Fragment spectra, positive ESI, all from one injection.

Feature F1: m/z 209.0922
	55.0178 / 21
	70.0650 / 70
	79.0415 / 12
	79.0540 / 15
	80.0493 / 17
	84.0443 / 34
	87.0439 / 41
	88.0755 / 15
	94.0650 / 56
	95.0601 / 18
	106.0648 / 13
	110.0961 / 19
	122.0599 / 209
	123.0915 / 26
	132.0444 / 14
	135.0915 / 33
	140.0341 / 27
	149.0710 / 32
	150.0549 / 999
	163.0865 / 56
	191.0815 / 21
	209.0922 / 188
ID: Composition C10H13N2O3+; not identified further. RT 77 s.
Peak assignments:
  70.0650 = C4H8N+
  87.0439 = C4H7O2+
  94.0650 = C6H8N+
  122.0599 = C7H8NO+ loss of C3H5NO2
  150.0549 = C8H8NO2+ loss of C2H5NO
  163.0865 = C9H11N2O+ loss of CH2O2
  209.0922 = C10H13N2O3+ (precursor)

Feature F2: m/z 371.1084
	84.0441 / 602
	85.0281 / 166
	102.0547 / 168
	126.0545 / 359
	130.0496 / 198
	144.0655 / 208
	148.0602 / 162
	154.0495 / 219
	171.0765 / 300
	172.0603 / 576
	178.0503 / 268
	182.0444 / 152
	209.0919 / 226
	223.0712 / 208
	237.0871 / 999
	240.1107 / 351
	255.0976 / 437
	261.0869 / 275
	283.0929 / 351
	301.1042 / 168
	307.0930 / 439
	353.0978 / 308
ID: Ion C15H19N2O9+, likely [M+H]+ of C15H18N2O9; structure open. RT 77 s.
Peak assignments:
  84.0441 = C4H6NO+
  85.0281 = C4H5O2+
  102.0547 = C4H8NO2+
  126.0545 = C6H8NO2+
  130.0496 = C5H8NO3+
  144.0655 = C6H10NO3+
  148.0602 = C5H10NO4+
  154.0495 = C7H8NO3+
  171.0765 = C7H11N2O3+
  172.0603 = C7H10NO4+
  178.0503 = C9H8NO3+
  182.0444 = C8H8NO4+
  209.0919 = C10H13N2O3+
  223.0712 = C10H11N2O4+
  237.0871 = C11H13N2O4+
  240.1107 = C11H16N2O4+•
  255.0976 = C11H15N2O5+
  261.0869 = C13H13N2O4+
  283.0929 = C12H15N2O6+ loss of C3H4O3
  307.0930 = C14H15N2O6+ loss of CH2O2 + H2O
  353.0978 = C15H17N2O8+ loss of H2O

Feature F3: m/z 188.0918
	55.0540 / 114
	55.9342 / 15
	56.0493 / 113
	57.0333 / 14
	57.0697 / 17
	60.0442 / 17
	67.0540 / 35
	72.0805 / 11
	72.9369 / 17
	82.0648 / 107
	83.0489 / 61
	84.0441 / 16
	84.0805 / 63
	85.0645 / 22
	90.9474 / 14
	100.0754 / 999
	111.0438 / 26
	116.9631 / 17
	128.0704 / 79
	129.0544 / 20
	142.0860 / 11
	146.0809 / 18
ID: Ion C8H14NO4+, likely [M+H]+ of C8H13NO4; structure open. Class: Carboxylic acids and derivatives. RT 77 s.
Peak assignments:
  55.0540 = C4H7+
  56.0493 = C3H6N+
  82.0648 = C5H8N+
  83.0489 = C5H7O+
  84.0805 = C5H10N+
  100.0754 = C5H10NO+ loss of C3H4O3
  128.0704 = C6H10NO2+ loss of C2H4O2
Structure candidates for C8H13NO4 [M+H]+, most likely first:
  0.14 6-acetamido-2-oxohexanoic acid, CC(=O)NCCCCC(=O)C(=O)O
  0.05 2-acetamido-6-oxohexanoic acid, CC(=O)NC(CCCC=O)C(=O)O
  0.81 not listed

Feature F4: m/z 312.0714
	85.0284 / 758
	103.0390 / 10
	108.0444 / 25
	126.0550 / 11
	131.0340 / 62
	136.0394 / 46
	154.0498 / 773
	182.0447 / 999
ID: Best ion formula, uncertain: C13H14NO8+. RT 78 s.
Peak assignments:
  85.0284 = C4H5O2+
  131.0340 = C5H7O4+
  136.0394 = C7H6NO2+
  154.0498 = C7H8NO3+
  182.0447 = C8H8NO4+

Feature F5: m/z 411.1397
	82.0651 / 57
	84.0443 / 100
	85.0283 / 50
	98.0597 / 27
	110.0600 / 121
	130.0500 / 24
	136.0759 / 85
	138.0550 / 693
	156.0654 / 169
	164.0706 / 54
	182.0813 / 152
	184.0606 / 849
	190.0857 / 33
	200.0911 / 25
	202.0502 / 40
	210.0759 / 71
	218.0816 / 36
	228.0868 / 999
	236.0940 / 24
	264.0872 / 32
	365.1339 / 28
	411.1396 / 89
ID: Formula C18H22N2O9 ([M+H]+), rings plus double bonds: 9. No structure assigned. RT 78 s.
Peak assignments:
  82.0651 = C5H8N+
  84.0443 = C4H6NO+
  85.0283 = C4H5O2+
  110.0600 = C6H8NO+
  136.0759 = C8H10NO+
  138.0550 = C7H8NO2+
  156.0654 = C7H10NO3+
  164.0706 = C9H10NO2+
  182.0813 = C9H12NO3+
  184.0606 = C8H10NO4+
  202.0502 = C11H8NO3+
  210.0759 = C10H12NO4+
  228.0868 = C10H14NO5+
  411.1396 = C18H23N2O9+ (precursor)

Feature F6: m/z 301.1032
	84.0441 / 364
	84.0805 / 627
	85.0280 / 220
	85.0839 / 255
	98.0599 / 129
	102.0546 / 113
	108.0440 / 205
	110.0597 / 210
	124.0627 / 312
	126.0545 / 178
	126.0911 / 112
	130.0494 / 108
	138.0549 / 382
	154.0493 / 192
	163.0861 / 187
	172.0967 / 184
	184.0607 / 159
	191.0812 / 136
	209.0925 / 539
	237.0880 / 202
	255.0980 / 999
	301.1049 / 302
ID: Composition C12H17N2O7+; not identified further. Class: Carboxylic acids and derivatives. RT 80 s.
Peak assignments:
  84.0441 = C4H6NO+
  84.0805 = C5H10N+
  85.0280 = C4H5O2+
  98.0599 = C5H8NO+
  102.0546 = C4H8NO2+
  108.0440 = C6H6NO+
  110.0597 = C6H8NO+
  124.0627 = C6H8N2O+•
  126.0545 = C6H8NO2+
  126.0911 = C7H12NO+
  130.0494 = C5H8NO3+
  138.0549 = C7H8NO2+
  154.0493 = C7H8NO3+
  163.0861 = C9H11N2O+
  172.0967 = C8H14NO3+
  184.0607 = C8H10NO4+
  191.0812 = C10H11N2O2+
  209.0925 = C10H13N2O3+ loss of C2H4O4
  255.0980 = C11H15N2O5+ loss of CH2O2
  301.1049 = C12H17N2O7+ (precursor)

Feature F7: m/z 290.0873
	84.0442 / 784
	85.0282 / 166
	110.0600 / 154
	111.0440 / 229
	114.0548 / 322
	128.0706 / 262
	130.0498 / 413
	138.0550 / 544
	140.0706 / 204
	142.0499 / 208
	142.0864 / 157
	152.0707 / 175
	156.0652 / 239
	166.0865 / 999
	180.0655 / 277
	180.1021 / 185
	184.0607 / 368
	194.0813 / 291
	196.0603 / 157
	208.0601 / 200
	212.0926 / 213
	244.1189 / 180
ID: Best ion formula, uncertain: C11H16NO8+. RT 80 s.
Peak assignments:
  84.0442 = C4H6NO+
  85.0282 = C4H5O2+
  110.0600 = C6H8NO+
  111.0440 = C6H7O2+
  114.0548 = C5H8NO2+
  128.0706 = C6H10NO2+
  130.0498 = C5H8NO3+
  138.0550 = C7H8NO2+
  140.0706 = C7H10NO2+
  142.0499 = C6H8NO3+
  142.0864 = C7H12NO2+
  152.0707 = C8H10NO2+
  156.0652 = C7H10NO3+
  166.0865 = C9H12NO2+
  180.0655 = C9H10NO3+
  184.0607 = C8H10NO4+
  194.0813 = C10H12NO3+ loss of CH4O5
  196.0603 = C9H10NO4+ loss of C2H6O4
  208.0601 = C10H10NO4+ loss of CH6O4

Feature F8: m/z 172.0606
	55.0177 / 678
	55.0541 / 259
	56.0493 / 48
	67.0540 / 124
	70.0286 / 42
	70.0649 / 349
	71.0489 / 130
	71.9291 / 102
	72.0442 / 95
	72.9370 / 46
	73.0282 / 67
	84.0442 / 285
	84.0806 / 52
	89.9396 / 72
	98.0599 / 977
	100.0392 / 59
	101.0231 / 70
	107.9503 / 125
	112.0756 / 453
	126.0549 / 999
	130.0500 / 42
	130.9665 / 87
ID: Composition C7H10NO4+; not identified further. RT 81 s.
Peak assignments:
  55.0177 = C3H3O+
  55.0541 = C4H7+
  56.0493 = C3H6N+
  67.0540 = C5H7+
  70.0286 = C3H4NO+
  70.0649 = C4H8N+
  71.0489 = C4H7O+
  72.0442 = C3H6NO+
  73.0282 = C3H5O2+ loss of C4H5NO2
  84.0442 = C4H6NO+ loss of C3H4O3
  84.0806 = C5H10N+ loss of C2O4
  98.0599 = C5H8NO+ loss of C2H2O3
  100.0392 = C4H6NO2+ loss of C3H4O2
  101.0231 = C4H5O3+ loss of C3H5NO
  126.0549 = C6H8NO2+ loss of CH2O2
  130.0500 = C5H8NO3+ loss of C2H2O

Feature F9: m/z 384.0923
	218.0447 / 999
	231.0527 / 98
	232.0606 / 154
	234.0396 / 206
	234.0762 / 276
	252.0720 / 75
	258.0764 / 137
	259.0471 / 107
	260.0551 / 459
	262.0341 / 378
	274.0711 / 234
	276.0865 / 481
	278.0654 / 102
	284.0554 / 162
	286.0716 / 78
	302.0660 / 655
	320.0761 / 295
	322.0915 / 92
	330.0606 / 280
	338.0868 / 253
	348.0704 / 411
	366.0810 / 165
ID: Ion C16H18NO10+, likely [M+H]+ of C16H17NO10; structure open. RT 82 s.
Peak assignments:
  218.0447 = C11H8NO4+
  232.0606 = C12H10NO4+
  234.0396 = C11H8NO5+
  234.0762 = C12H12NO4+
  258.0764 = C14H12NO4+
  259.0471 = C13H9NO5+•
  260.0551 = C13H10NO5+
  262.0341 = C12H8NO6+
  274.0711 = C14H12NO5+
  276.0865 = C14H14NO5+
  278.0654 = C13H12NO6+
  284.0554 = C15H10NO5+
  286.0716 = C15H12NO5+ loss of CH6O5
  302.0660 = C15H12NO6+ loss of CH6O4
  320.0761 = C15H14NO7+ loss of CH2O2 + H2O
  322.0915 = C15H16NO7+ loss of CH2O3
  330.0606 = C16H12NO7+ loss of 3 H2O
  338.0868 = C15H16NO8+ loss of CH2O2
  348.0704 = C16H14NO8+ loss of 2 H2O
  366.0810 = C16H16NO9+ loss of H2O

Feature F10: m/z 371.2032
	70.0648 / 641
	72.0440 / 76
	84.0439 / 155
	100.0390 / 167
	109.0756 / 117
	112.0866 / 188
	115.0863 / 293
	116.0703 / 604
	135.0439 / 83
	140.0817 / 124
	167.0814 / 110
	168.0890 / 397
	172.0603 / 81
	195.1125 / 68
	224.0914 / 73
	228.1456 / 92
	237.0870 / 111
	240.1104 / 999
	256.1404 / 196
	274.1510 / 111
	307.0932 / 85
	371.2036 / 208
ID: Ion C15H27N6O5+, likely [M+H]+ of C15H26N6O5; structure open. RT 82 s.
Peak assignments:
  70.0648 = C4H8N+
  72.0440 = C3H6NO+
  84.0439 = C4H6NO+
  100.0390 = C4H6NO2+
  109.0756 = C6H9N2+
  112.0866 = C5H10N3+
  115.0863 = C5H11N2O+
  116.0703 = C5H10NO2+
  135.0439 = C8H7O2+
  140.0817 = C6H10N3O+
  167.0814 = C8H11N2O2+
  168.0890 = C8H12N2O2+•
  172.0603 = C7H10NO4+
  195.1125 = C10H15N2O2+
  224.0914 = C11H14NO4+
  228.1456 = C9H18N5O2+
  237.0870 = C11H13N2O4+
  256.1404 = C10H18N5O3+
  274.1510 = C10H20N5O4+ loss of C5H7NO
  371.2036 = C15H27N6O5+ (precursor)

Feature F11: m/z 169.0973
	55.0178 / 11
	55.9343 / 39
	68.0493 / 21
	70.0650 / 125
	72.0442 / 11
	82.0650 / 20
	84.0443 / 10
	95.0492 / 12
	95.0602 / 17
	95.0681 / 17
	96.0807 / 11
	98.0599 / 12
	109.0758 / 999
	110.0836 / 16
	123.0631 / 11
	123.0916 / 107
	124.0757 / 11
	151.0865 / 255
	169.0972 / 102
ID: Composition C8H13N2O2+; not identified further. Class: Azoles. RT 82 s.
Peak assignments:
  70.0650 = C4H8N+ loss of C4H5NO2
  109.0758 = C6H9N2+ loss of C2H4O2
  123.0916 = C7H11N2+ loss of CH2O2
  151.0865 = C8H11N2O+ loss of H2O
  169.0972 = C8H13N2O2+ (precursor)

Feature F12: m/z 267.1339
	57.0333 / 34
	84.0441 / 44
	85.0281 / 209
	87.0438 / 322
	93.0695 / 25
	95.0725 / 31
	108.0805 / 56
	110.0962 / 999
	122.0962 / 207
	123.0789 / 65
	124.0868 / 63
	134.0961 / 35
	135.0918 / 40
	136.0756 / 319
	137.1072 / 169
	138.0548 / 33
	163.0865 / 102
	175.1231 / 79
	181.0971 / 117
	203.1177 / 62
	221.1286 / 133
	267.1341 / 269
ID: Ion C13H19N2O4+, likely [M+H]+ of C13H18N2O4; structure open. Class: Carboxylic acids and derivatives. RT 83 s.
Peak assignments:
  84.0441 = C4H6NO+
  85.0281 = C4H5O2+
  87.0438 = C4H7O2+
  108.0805 = C7H10N+
  110.0962 = C7H12N+
  122.0962 = C8H12N+
  136.0756 = C8H10NO+
  137.1072 = C8H13N2+
  163.0865 = C9H11N2O+
  175.1231 = C11H15N2+ loss of C2H4O4
  181.0971 = C9H13N2O2+ loss of C4H6O2
  203.1177 = C12H15N2O+ loss of CH2O2 + H2O
  221.1286 = C12H17N2O2+ loss of CH2O2
  267.1341 = C13H19N2O4+ (precursor)

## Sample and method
Sample origin: Amycolatopsis japonicum
Acquired on: Orbitrap ID-X
Preparation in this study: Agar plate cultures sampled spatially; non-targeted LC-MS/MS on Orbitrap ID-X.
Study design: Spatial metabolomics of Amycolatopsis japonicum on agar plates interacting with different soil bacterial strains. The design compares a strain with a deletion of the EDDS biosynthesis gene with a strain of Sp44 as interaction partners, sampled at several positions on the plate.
Genotype: EDDS gene deletion mutant
Setting: agar plate
Study: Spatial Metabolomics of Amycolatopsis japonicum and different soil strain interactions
